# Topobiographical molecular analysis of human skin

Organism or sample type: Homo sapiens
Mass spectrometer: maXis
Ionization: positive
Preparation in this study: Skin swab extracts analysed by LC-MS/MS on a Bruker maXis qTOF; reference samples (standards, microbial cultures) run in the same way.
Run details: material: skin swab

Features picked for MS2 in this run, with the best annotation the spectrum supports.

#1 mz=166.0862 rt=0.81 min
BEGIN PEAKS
92.054;4.3
102.041;4.1
103.054;14.5 C8H7+
104.049;5.1 C7H6N+
106.034;3.9
107.050;4.9 C7H7O+
111.019;4.3
118.062;4.9
119.963;3.9
120.080;100.0 C8H10N+ phenylalanine immonium
121.082;15.1
131.048;4.1 C9H7O+
149.057;3.3
166.085;13.1 C9H12NO2+ precursor
END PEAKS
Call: Phenylalanine, NC(Cc1ccccc1)C(=O)O; C9H11NO2, [M+H]+. No standard was run.
Chance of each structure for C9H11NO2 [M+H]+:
  Phenylalanine, NC(Cc1ccccc1)C(=O)O, p=0.90
  none of these, p=0.10

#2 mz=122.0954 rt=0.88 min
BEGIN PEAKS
103.056;10.1
105.069;100.0 C8H9+
106.073;26.5
120.072;5.1
122.095;6.5 C8H12N+ precursor
END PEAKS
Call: The ion is C8H12N+. Likely class: Benzene and substituted derivatives.

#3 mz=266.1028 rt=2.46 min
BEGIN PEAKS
91.053;6.0 C7H7+
102.054;11.4 C4H8NO2+
103.060;4.0
109.099;7.3 C8H13+
120.082;3.8
130.049;100.0 C5H8NO3+
131.051;5.7
145.100;3.8
148.060;72.9 C5H10NO4+
149.060;9.2
165.058;4.8
189.074;4.2 C8H13O5+
190.026;5.0
193.058;4.7
209.120;5.0
212.124;4.0
220.094;7.8 C12H14NO3+
222.030;4.5
237.160;4.2
248.089;5.3 C13H14NO4+
249.109;13.4
249.168;6.8
END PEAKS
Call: Likely formula C13H15NO5 ([M+H]+, ion C13H16NO5+). Likely class: Carboxylic acids and derivatives.
Chance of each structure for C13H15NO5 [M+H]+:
  N-Phenylacetylglutamic acid, O=C(O)CCC(NC(=O)Cc1ccccc1)C(=O)O, p=0.30
  none of these, p=0.70

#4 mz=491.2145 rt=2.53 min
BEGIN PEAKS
97.026;12.5 C5H5O2+
107.047;100.0 C7H7O+
108.051;15.7
131.046;12.2
145.050;53.0 C6H9O4+
149.093;77.0 C10H13O+
150.098;13.2
163.059;69.7 C6H11O5+
173.058;28.9 C11H9O2+
191.105;15.3 C12H15O2+
203.069;15.0 C12H11O3+
215.067;15.3 C13H11O3+
215.108;23.3 C14H15O2+
233.079;21.3 C13H13O4+
233.117;73.2 C14H17O3+
239.104;22.6 C16H15O2+
257.114;27.9 C16H17O3+
269.100;12.5 C13H17O6+
275.125;34.2
293.135;16.4 C16H21O5+
325.114;23.3 C12H21O10+
326.117;13.6
END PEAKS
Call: Likely formula C22H34O12 ([M+H]+, ion C22H35O12+).
Chance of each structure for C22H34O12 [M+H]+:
  CC(CCc1ccc(O)cc1)OC1OC(COC2OC(CO)C(O)C(O)C2O)C(O)C(O)C1O (in silico), p=0.12
  none of these, p=0.88

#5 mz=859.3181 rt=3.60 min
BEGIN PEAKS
121.087;7.7
157.103;6.2
167.072;10.5
177.091;7.2 C11H13O2+
205.084;9.5
221.118;8.2 C13H17O3+
227.142;7.7 C16H19O+
265.104;18.5
266.105;7.2
273.141;6.2
327.164;6.4 C13H27O9+
350.168;6.4
376.147;6.2
419.180;8.5
441.151;100.0
442.158;25.2
444.248;6.2
488.309;6.2
647.220;6.2
653.034;6.2
685.409;6.7
719.441;6.4
END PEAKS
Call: The ion is C44H52NaO16+. This ion alone may not settle the call.

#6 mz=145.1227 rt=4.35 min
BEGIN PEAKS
103.075;31.2 C5H11O2+
104.094;2.9
107.087;2.9
109.099;14.2 C8H13+
110.105;3.2
114.094;3.9
115.075;15.8 C6H11O2+
115.958;3.2
117.090;34.1 C6H13O2+
118.096;5.8
118.970;3.8
123.964;3.3
124.951;3.8
127.114;3.3
145.121;100.0 C8H17O2+ precursor
END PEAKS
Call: Likely formula C8H16O2 ([M+H]+, ion C8H17O2+). Likely class: Fatty Acyls.
Chance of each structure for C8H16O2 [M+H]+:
  Valproic acid, CCCC(CCC)C(=O)O, p=0.19
  octanoate, CCCCCCCC(=O)O, p=0.10
  Methyl heptanoate, CCCCCCC(=O)OC, p=0.07
  2-Ethylhexanoic acid, CCCCC(CC)C(=O)O, p=0.05
  2-Methylheptanoic acid, CCCCCC(C)C(=O)O, p=0.05
  none of these, p=0.54

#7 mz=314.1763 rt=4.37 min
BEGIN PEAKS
97.031;7.0
105.031;14.3 C7H5O+
107.049;100.0 C7H7O+
108.049;7.3
113.096;6.1 C7H13O+
121.026;6.7 C7H5O2+
123.122;6.4
129.066;8.5
130.051;6.1 C5H8NO3+
133.064;23.7 C9H9O+
149.056;26.0
150.062;7.0
155.108;6.7 C9H15O2+
167.141;6.1 C11H19O+
186.058;6.7
229.193;8.5
242.195;6.1
245.059;10.2
279.143;6.1
297.143;6.1
298.151;7.3
312.129;6.1
END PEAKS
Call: The ion is C19H24NO3+.

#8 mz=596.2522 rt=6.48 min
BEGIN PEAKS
105.033;41.4 C7H5O+
113.134;6.5
131.066;6.2
149.059;47.9 C9H9O2+
150.061;9.3
163.074;100.0 C10H11O2+
177.114;6.5
188.099;8.5
193.087;31.3
221.118;21.1
222.139;6.2
229.076;6.5
275.182;6.5 C14H27O5+
283.208;6.8
289.181;7.0
316.698;7.6
341.101;29.9 C19H17O6+
342.104;13.2
369.130;12.1 C21H21O6+
400.138;11.5 C21H22NO7+
529.301;6.8
596.247;12.1 C32H38NO10+ precursor
END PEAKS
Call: The ion is C32H38NO10+.

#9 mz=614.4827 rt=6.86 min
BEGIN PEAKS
113.134;2.9
117.096;2.7
133.086;11.7 C6H13O3+
177.111;11.5 C8H17O4+
183.210;11.6 C13H27+
221.139;7.3
265.161;7.2 C12H25O6+
271.263;3.0 C17H35O2+
309.188;3.6 C14H29O7+
309.277;3.6 C20H37O2+
315.286;4.3 C19H39O3+
327.203;5.5
353.214;2.9
355.313;3.5
415.256;23.7
416.256;2.9
417.250;3.7
554.453;2.8
597.455;49.4 C31H65O10+
598.461;25.7
599.463;6.3
614.482;100.0 C31H68NO10+ precursor
END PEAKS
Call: Likely formula C31H64O10 ([M+NH4]+, ion C31H68NO10+).
Chance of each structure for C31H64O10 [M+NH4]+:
  CCCCCCCCCCCCCOCCOCCOCCOCCOCCOCCOCCOCCOCCO, p=0.30
  CC(C)CCCCCCCCCCOCCOCCOCCOCCOCCOCCOCCOCCOCCO, p=0.07
  CCCCCCCCCCC(C)COCCOCCOCCOCCOCCOCCOCCOCCOCCO, p=0.06
  none of these, p=0.57
